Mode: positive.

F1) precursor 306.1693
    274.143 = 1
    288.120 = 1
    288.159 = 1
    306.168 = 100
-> Composition C17H24NO4+; not identified further. Elutes at 0.6 min.
Peaks: 274.143 = C16H20NO3+ (loss of CH4O) | 288.159 = C17H22NO3+ (loss of H2O) | 306.168 = C17H24NO4+ (precursor)

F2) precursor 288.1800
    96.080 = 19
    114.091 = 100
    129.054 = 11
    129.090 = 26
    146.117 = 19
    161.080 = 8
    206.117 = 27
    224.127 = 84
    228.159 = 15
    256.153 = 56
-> C14H26NO5+; most likely C14H25NO5 as [M+H]+. No structure assigned. Class: Fatty Acyls. Elutes at 0.8 min.
Peaks: 96.080 = C6H10N+ | 114.091 = C6H12NO+ | 129.054 = C6H9O3+ | 129.090 = C7H13O2+ | 146.117 = C7H16NO2+ | 161.080 = C7H13O4+ | 206.117 = C12H16NO2+ (loss of C2H10O3) | 224.127 = C12H18NO3+ (loss of C2H8O2) | 228.159 = C12H22NO3+ (loss of C2H4O2) | 256.153 = C13H22NO4+ (loss of CH4O)
Possible structures for C14H25NO5 [M+H]+ (probability): COC(=O)CCCCCNC(=O)CCCCCC(=O)O (in silico): 0.10 | COC(=O)CCCCCNC(=O)CCCCC(=O)OC (in silico): 0.05 | something else: 0.85

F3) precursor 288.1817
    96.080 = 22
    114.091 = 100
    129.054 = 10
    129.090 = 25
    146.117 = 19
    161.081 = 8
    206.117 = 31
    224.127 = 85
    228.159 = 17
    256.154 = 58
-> C14H26NO5+; most likely C14H25NO5 as [M+H]+. No structure assigned. Class: Fatty Acyls. Elutes at 0.8 min.
Peaks: 96.080 = C6H10N+ | 114.091 = C6H12NO+ | 129.054 = C6H9O3+ | 129.090 = C7H13O2+ | 146.117 = C7H16NO2+ | 206.117 = C12H16NO2+ (loss of C2H10O3) | 224.127 = C12H18NO3+ (loss of C2H8O2) | 228.159 = C12H22NO3+ (loss of C2H4O2) | 256.154 = C13H22NO4+ (loss of CH4O)
Possible structures for C14H25NO5 [M+H]+ (probability): COC(=O)CCCCCNC(=O)CCCCCC(=O)O (in silico): 0.10 | COC(=O)CCCCCNC(=O)CCCCC(=O)OC (in silico): 0.05 | something else: 0.85

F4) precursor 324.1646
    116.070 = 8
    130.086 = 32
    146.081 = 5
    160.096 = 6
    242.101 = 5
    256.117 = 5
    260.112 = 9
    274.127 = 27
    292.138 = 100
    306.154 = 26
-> C13H26NO8+; most likely C13H25NO8 as [M+H]+. No structure assigned. Class: Organooxygen compounds. Elutes at 0.9 min.
Peaks: 116.070 = C5H10NO2+ | 130.086 = C6H12NO2+ | 146.081 = C6H12NO3+ | 160.096 = C7H14NO3+ | 242.101 = C11H16NO5+ (loss of C2H10O3) | 256.117 = C12H18NO5+ (loss of CH8O3) | 260.112 = C11H18NO6+ (loss of C2H8O2) | 274.127 = C12H20NO6+ (loss of CH6O2) | 292.138 = C12H22NO7+ (loss of CH4O) | 306.154 = C13H24NO7+ (loss of H2O)

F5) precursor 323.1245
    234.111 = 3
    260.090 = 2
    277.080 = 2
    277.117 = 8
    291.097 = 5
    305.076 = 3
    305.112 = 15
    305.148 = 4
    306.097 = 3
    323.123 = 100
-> Composition C15H19N2O6+; not identified further. Elutes at 1.1 min.
Peaks: 234.111 = C13H16NO3+ (loss of C2H3NO3) | 260.090 = C14H14NO4+ (loss of CH5NO2) | 277.080 = C13H13N2O5+ (loss of C2H6O) | 277.117 = C14H17N2O4+ (loss of CH2O2) | 291.097 = C14H15N2O5+ (loss of CH4O) | 305.112 = C15H17N2O5+ (loss of H2O) | 306.097 = C15H16NO6+ (loss of NH3) | 323.123 = C15H19N2O6+ (precursor)

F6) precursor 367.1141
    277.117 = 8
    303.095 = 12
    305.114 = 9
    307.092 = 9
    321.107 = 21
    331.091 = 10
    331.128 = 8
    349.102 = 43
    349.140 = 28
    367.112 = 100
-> Composition C16H19N2O8+; not identified further. Elutes at 1.1 min.
Peaks: 277.117 = C14H17N2O4+ (loss of C2H2O4) | 303.095 = C15H15N2O5+ (loss of CH2O2 + H2O) | 307.092 = C14H15N2O6+ (loss of C2H4O2) | 321.107 = C15H17N2O6+ (loss of CH2O2) | 331.091 = C16H15N2O6+ (loss of 2 H2O) | 349.102 = C16H17N2O7+ (loss of H2O) | 367.112 = C16H19N2O8+ (precursor)

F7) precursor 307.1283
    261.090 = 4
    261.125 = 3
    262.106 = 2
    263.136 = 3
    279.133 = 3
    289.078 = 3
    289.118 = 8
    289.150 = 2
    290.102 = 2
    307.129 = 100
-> Composition C15H19N2O5+; not identified further. Elutes at 1.1 min.
Peaks: 262.106 = C14H16NO4+ (loss of CH3NO) | 279.133 = C14H19N2O4+ (loss of CO) | 289.118 = C15H17N2O4+ (loss of H2O) | 307.129 = C15H19N2O5+ (precursor)

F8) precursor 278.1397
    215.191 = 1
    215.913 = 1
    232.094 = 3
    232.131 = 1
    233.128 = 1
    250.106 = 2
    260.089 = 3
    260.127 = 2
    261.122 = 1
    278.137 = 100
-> Unassigned. Elutes at 1.1 min.

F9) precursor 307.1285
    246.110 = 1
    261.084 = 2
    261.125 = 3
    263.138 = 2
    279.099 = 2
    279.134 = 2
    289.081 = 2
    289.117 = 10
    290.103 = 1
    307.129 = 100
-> Composition C15H19N2O5+; not identified further. Elutes at 1.3 min.
Peaks: 246.110 = C14H16NO3+ (loss of CH3NO2) | 263.138 = C14H19N2O3+ (loss of CO2) | 289.117 = C15H17N2O4+ (loss of H2O) | 307.129 = C15H19N2O5+ (precursor)

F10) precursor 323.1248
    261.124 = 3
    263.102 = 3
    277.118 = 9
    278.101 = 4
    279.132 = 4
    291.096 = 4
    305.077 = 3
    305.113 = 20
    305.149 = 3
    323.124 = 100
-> Composition C15H19N2O6+; not identified further. Elutes at 1.3 min.
Peaks: 263.102 = C13H15N2O4+ (loss of C2H4O2) | 277.118 = C14H17N2O4+ (loss of CH2O2) | 278.101 = C14H16NO5+ (loss of CH3NO) | 279.132 = C14H19N2O4+ (loss of CO2) | 291.096 = C14H15N2O5+ (loss of CH4O) | 305.113 = C15H17N2O5+ (loss of H2O) | 323.124 = C15H19N2O6+ (precursor)

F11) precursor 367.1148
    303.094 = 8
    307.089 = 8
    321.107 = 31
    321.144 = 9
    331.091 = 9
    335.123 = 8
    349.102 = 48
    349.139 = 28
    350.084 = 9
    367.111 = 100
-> Composition C16H19N2O8+; not identified further. Elutes at 1.5 min.
Peaks: 303.094 = C12H17NO8+• | 321.107 = C15H17N2O6+ (loss of CH2O2) | 331.091 = C16H15N2O6+ (loss of 2 H2O) | 349.102 = C16H17N2O7+ (loss of H2O) | 367.111 = C16H19N2O8+ (precursor)

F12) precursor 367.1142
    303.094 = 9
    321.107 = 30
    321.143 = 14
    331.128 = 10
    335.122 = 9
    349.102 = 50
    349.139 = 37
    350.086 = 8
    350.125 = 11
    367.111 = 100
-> Composition C16H19N2O8+; not identified further. Elutes at 1.7 min.
Peaks: 303.094 = C12H17NO8+• | 321.107 = C15H17N2O6+ (loss of CH2O2) | 349.102 = C16H17N2O7+ (loss of H2O) | 350.086 = C16H16NO8+ (loss of NH3) | 367.111 = C16H19N2O8+ (precursor)

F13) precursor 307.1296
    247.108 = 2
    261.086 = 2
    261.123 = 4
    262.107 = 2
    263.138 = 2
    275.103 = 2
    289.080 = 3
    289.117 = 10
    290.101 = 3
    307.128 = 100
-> Composition C15H19N2O5+; not identified further. Elutes at 1.7 min.
Peaks: 261.086 = C13H13N2O4+ (loss of C2H6O) | 261.123 = C14H17N2O3+ (loss of CH2O2) | 262.107 = C14H16NO4+ (loss of CH3NO) | 263.138 = C14H19N2O3+ (loss of CO2) | 289.117 = C15H17N2O4+ (loss of H2O) | 290.101 = C15H16NO5+ (loss of NH3) | 307.128 = C15H19N2O5+ (precursor)

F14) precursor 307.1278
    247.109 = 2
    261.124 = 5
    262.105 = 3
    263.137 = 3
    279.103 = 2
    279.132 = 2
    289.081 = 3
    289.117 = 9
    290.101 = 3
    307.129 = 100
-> Composition C15H19N2O5+; not identified further. Elutes at 1.8 min.
Peaks: 262.105 = C14H16NO4+ (loss of CH3NO) | 263.137 = C14H19N2O3+ (loss of CO2) | 279.132 = C14H19N2O4+ (loss of CO) | 289.117 = C15H17N2O4+ (loss of H2O) | 290.101 = C15H16NO5+ (loss of NH3) | 307.129 = C15H19N2O5+ (precursor)

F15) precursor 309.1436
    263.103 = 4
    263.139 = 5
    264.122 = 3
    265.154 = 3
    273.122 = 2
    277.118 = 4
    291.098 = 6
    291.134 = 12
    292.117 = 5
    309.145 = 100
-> Composition C15H21N2O5+; not identified further. Elutes at 2.4 min.
Peaks: 263.139 = C14H19N2O3+ (loss of CH2O2) | 264.122 = C14H18NO4+ (loss of CH3NO) | 265.154 = C14H21N2O3+ (loss of CO2) | 273.122 = C15H17N2O3+ (loss of 2 H2O) | 277.118 = C14H17N2O4+ (loss of CH4O) | 291.134 = C15H19N2O4+ (loss of H2O) | 292.117 = C15H18NO5+ (loss of NH3) | 309.145 = C15H21N2O5+ (precursor)

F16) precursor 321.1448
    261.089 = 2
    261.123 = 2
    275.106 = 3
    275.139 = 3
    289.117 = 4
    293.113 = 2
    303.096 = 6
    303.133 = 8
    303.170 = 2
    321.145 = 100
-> Composition C16H21N2O5+; not identified further. Elutes at 2.5 min.
Peaks: 261.123 = C14H17N2O3+ (loss of C2H4O2) | 275.139 = C15H19N2O3+ (loss of CH2O2) | 289.117 = C15H17N2O4+ (loss of CH4O) | 303.133 = C16H19N2O4+ (loss of H2O) | 321.145 = C16H21N2O5+ (precursor)

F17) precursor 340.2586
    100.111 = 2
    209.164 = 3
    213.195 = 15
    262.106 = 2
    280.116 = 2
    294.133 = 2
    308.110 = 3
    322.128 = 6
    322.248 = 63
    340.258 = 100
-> C18H34N3O3+; most likely C18H33N3O3 as [M+H]+. No structure assigned. Elutes at 3.5 min.
Peaks: 209.164 = C12H21N2O+ | 213.195 = C12H25N2O+ | 322.248 = C18H32N3O2+ (loss of H2O) | 340.258 = C18H34N3O3+ (precursor)
Possible structures for C18H33N3O3 [M+H]+ (probability): O=C1CCCCCNC(=O)CCCCC(=O)NCCCCCCN1 (in silico): 0.17 | O=C1CCCCCNC(=O)CCCCCNC(=O)CCCCCN1: 0.12 | something else: 0.71

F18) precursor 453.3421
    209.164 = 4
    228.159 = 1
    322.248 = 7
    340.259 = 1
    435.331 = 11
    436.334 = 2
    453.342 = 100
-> Composition C24H45N4O4+; not identified further. Class: Lactams. Elutes at 3.9 min.
Peaks: 209.164 = C12H21N2O+ | 228.159 = C12H22NO3+ | 322.248 = C18H32N3O2+ | 340.259 = C18H34N3O3+ | 435.331 = C24H43N4O3+ (loss of H2O) | 453.342 = C24H45N4O4+ (precursor)

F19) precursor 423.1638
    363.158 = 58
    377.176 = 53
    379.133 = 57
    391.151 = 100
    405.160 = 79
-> Not annotated. Elutes at 4.6 min.

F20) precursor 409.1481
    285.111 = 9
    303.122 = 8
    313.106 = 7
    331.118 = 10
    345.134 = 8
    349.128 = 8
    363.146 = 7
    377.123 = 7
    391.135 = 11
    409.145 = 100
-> Unknown. Elutes at 5.0 min.

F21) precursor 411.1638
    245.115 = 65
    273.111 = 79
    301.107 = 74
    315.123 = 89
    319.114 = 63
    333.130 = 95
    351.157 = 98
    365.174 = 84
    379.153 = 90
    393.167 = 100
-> No confident match or formula. Elutes at 5.2 min.

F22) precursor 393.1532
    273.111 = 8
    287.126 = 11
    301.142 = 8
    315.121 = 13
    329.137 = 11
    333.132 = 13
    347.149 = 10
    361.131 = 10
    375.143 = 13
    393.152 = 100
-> C20H25O8+; most likely C20H24O8 as [M+H]+. No structure assigned. Elutes at 5.3 min.
Peaks: 273.111 = C16H17O4+ | 287.126 = C17H19O4+ | 301.142 = C18H21O4+ (loss of C2H4O4) | 315.121 = C18H19O5+ (loss of C2H6O3) | 329.137 = C19H21O5+ (loss of CH2O2 + H2O) | 333.132 = C18H21O6+ (loss of C2H4O2) | 375.143 = C20H23O7+ (loss of H2O) | 393.152 = C20H25O8+ (precursor)

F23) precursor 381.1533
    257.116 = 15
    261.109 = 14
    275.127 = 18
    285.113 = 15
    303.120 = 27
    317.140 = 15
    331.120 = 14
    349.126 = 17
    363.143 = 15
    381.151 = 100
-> C19H25O8+; most likely C19H24O8 as [M+H]+. No structure assigned. Elutes at 5.3 min.
Peaks: 257.116 = C16H17O3+ | 275.127 = C16H19O4+ | 303.120 = C17H19O5+ (loss of C2H6O3) | 349.126 = C18H21O7+ (loss of CH4O) | 363.143 = C19H23O7+ (loss of H2O) | 381.151 = C19H25O8+ (precursor)

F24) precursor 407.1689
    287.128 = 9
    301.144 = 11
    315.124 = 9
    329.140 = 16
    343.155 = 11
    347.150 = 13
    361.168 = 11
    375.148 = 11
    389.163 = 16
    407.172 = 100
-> Unassigned. Elutes at 5.4 min.

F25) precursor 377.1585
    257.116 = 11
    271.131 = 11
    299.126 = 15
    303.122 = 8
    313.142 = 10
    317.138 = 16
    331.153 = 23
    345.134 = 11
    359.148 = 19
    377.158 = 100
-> Composition C20H25O7+; not identified further. Elutes at 5.7 min.
Peaks: 257.116 = C16H17O3+ | 271.131 = C17H19O3+ | 299.126 = C18H19O4+ (loss of C2H6O3) | 303.122 = C17H19O5+ (loss of C3H6O2) | 313.142 = C19H21O4+ (loss of CH2O2 + H2O) | 317.138 = C18H21O5+ (loss of C2H4O2) | 331.153 = C19H23O5+ (loss of CH2O2) | 359.148 = C20H23O6+ (loss of H2O) | 377.158 = C20H25O7+ (precursor)

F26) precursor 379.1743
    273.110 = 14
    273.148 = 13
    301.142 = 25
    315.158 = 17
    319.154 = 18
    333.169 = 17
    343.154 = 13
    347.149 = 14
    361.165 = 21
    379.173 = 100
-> C20H27O7+; most likely C20H26O7 as [M+H]+. No structure assigned. Elutes at 5.9 min.
Peaks: 273.148 = C17H21O3+ | 301.142 = C18H21O4+ (loss of C2H6O3) | 315.158 = C19H23O4+ (loss of CH2O2 + H2O) | 333.169 = C19H25O5+ (loss of CH2O2) | 343.154 = C20H23O5+ (loss of 2 H2O) | 379.173 = C20H27O7+ (precursor)

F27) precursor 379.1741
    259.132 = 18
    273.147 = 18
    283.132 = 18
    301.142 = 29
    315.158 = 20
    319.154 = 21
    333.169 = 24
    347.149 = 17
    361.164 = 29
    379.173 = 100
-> C20H27O7+; most likely C20H26O7 as [M+H]+. No structure assigned. Elutes at 6.0 min.
Peaks: 259.132 = C16H19O3+ | 273.147 = C17H21O3+ | 283.132 = C18H19O3+ (loss of C2H8O4) | 301.142 = C18H21O4+ (loss of C2H6O3) | 315.158 = C19H23O4+ (loss of CH2O2 + H2O) | 333.169 = C19H25O5+ (loss of CH2O2) | 361.164 = C20H25O6+ (loss of H2O) | 379.173 = C20H27O7+ (precursor)

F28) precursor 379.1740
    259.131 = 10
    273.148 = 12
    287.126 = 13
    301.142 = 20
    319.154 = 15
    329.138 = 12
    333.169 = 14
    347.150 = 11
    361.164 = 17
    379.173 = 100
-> C20H27O7+; most likely C20H26O7 as [M+H]+. No structure assigned. Elutes at 6.2 min.
Peaks: 259.131 = C16H19O3+ | 273.148 = C17H21O3+ | 287.126 = C17H19O4+ (loss of C3H8O3) | 301.142 = C18H21O4+ (loss of C2H6O3) | 319.154 = C18H23O5+ (loss of C2H4O2) | 329.138 = C19H21O5+ (loss of CH6O2) | 333.169 = C19H25O5+ (loss of CH2O2) | 361.164 = C20H25O6+ (loss of H2O) | 379.173 = C20H27O7+ (precursor)

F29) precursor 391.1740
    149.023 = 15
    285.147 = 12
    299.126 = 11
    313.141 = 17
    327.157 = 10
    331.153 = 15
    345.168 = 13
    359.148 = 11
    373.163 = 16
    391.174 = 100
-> Composition C21H27O7+; not identified further. Elutes at 6.4 min.
Peaks: 149.023 = C8H5O3+ | 285.147 = C18H21O3+ | 299.126 = C18H19O4+ (loss of C3H8O3) | 313.141 = C19H21O4+ (loss of C2H6O3) | 327.157 = C20H23O4+ (loss of CH2O2 + H2O) | 331.153 = C19H23O5+ (loss of C2H4O2) | 345.168 = C20H25O5+ (loss of CH2O2) | 359.148 = C20H23O6+ (loss of CH4O) | 373.163 = C21H25O6+ (loss of H2O) | 391.174 = C21H27O7+ (precursor)

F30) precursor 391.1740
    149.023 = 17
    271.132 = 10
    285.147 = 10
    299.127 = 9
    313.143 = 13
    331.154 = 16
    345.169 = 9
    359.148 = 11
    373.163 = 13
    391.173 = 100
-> Composition C21H27O7+; not identified further. Elutes at 6.8 min.
Peaks: 149.023 = C8H5O3+ | 271.132 = C17H19O3+ | 285.147 = C18H21O3+ | 299.127 = C18H19O4+ (loss of C3H8O3) | 313.143 = C19H21O4+ (loss of C2H6O3) | 331.154 = C19H23O5+ (loss of C2H4O2) | 345.169 = C20H25O5+ (loss of CH2O2) | 359.148 = C20H23O6+ (loss of CH4O) | 373.163 = C21H25O6+ (loss of H2O) | 391.173 = C21H27O7+ (precursor)

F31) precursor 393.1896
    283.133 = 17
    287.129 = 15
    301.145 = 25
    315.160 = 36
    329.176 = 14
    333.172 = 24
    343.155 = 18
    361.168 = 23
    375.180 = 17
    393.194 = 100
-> Not annotated. Elutes at 7.2 min.

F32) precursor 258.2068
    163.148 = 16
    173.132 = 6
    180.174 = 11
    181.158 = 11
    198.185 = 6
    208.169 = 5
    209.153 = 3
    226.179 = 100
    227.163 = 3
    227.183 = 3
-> C14H28NO3+; most likely C14H27NO3 as [M+H]+. No structure assigned. Class: Fatty Acyls. Elutes at 8.1 min.
Peaks: 163.148 = C12H19+ (loss of C2H9NO3) | 173.132 = C13H17+ (loss of CH11NO3) | 180.174 = C12H22N+ (loss of C2H6O3) | 181.158 = C12H21O+ (loss of C2H7NO2) | 198.185 = C12H24NO+ (loss of C2H4O2) | 208.169 = C13H22NO+ (loss of CH6O2) | 226.179 = C13H24NO2+ (loss of CH4O)
Possible structures for C14H27NO3 [M+H]+ (probability): COC(=O)CCCCCCCCCCCC(N)=O (in silico): 0.09 | 14-amino-14-oxotetradecanoic acid, NC(=O)CCCCCCCCCCCCC(=O)O (in silico): 0.03 | something else: 0.88

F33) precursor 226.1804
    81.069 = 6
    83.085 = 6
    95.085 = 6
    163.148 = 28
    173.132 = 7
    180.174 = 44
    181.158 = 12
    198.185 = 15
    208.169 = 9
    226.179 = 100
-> Composition C13H24NO2+; not identified further. Elutes at 8.1 min.
Peaks: 81.069 = C6H9+ | 83.085 = C6H11+ | 95.085 = C7H11+ | 163.148 = C12H19+ (loss of CH5NO2) | 173.132 = C13H17+ (loss of 2 H2O + NH3) | 180.174 = C12H22N+ (loss of CH2O2) | 181.158 = C12H21O+ (loss of CH3NO) | 198.185 = C12H24NO+ (loss of CO) | 208.169 = C13H22NO+ (loss of H2O) | 226.179 = C13H24NO2+ (precursor)

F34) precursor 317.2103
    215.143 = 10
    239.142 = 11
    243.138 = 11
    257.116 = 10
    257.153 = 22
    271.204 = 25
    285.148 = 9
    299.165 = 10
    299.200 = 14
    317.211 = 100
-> Composition C20H29O3+; not identified further. Elutes at 9.2 min.
Peaks: 215.143 = C15H19O+ | 239.142 = C17H19O+ (loss of C3H10O2) | 243.138 = C16H19O2+ (loss of C4H10O) | 257.153 = C17H21O2+ (loss of C3H8O) | 271.204 = C19H27O+ (loss of CH2O2) | 299.200 = C20H27O2+ (loss of H2O) | 317.211 = C20H29O3+ (precursor)

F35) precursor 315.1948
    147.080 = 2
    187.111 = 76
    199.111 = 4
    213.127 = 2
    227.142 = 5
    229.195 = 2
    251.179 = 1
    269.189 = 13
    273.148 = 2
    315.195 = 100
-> Level 2: 1,4a-dimethyl-9-oxo-7-propan-2-yl-3,4,10,10a-tetrahydro-2H-phenanthrene-1-carboxylic acid | C20H26O3 | [M+H]+ | c1(C(C)C)ccc2c(c1)C(=O)CC1C(C)(C(=O)O)CCCC21C. Compound class: Prenol lipids. Elutes at 9.2 min.
Peaks: 147.080 = C10H11O+ | 187.111 = C13H15O+ | 199.111 = C14H15O+ | 213.127 = C15H17O+ | 227.142 = C16H19O+ (loss of C4H8O2) | 251.179 = C19H23+ (loss of CH2O2 + H2O) | 269.189 = C19H25O+ (loss of CH2O2) | 273.148 = C17H21O3+ (loss of C3H6) | 315.195 = C20H27O3+ (precursor)

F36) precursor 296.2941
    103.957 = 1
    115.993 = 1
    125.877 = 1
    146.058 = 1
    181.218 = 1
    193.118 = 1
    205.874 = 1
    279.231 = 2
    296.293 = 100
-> Not annotated. Elutes at 9.2 min.

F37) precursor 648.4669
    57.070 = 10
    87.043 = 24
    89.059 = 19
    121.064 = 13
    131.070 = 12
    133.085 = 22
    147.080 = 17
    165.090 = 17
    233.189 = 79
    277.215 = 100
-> C34H66NO10+; most likely C34H62O10 as [M+NH4]+. No structure assigned. Elutes at 9.9 min.
Peaks: 57.070 = C4H9+ | 87.043 = C4H7O2+ | 121.064 = C8H9O+ | 131.070 = C6H11O3+ | 147.080 = C10H11O+ | 165.090 = C10H13O2+ | 233.189 = C16H25O+ | 277.215 = C18H29O2+

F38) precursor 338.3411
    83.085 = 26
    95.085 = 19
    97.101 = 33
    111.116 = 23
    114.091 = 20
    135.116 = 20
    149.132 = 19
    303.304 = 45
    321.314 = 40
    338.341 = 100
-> Composition C22H44NO+; not identified further. Class: Fatty Acyls. Elutes at 11.1 min.
Peaks: 83.085 = C6H11+ | 95.085 = C7H11+ | 97.101 = C7H13+ | 111.116 = C8H15+ | 114.091 = C6H12NO+ | 135.116 = C10H15+ | 149.132 = C11H17+ | 303.304 = C22H39+ (loss of H2O + NH3) | 321.314 = C22H41O+ (loss of NH3) | 338.341 = C22H44NO+ (precursor)

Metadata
Source given for the study: environmental samples
Mass spectrometer: Q Exactive
Setting: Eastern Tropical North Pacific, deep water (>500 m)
Material: deep seawater dissolved organic matter
Project: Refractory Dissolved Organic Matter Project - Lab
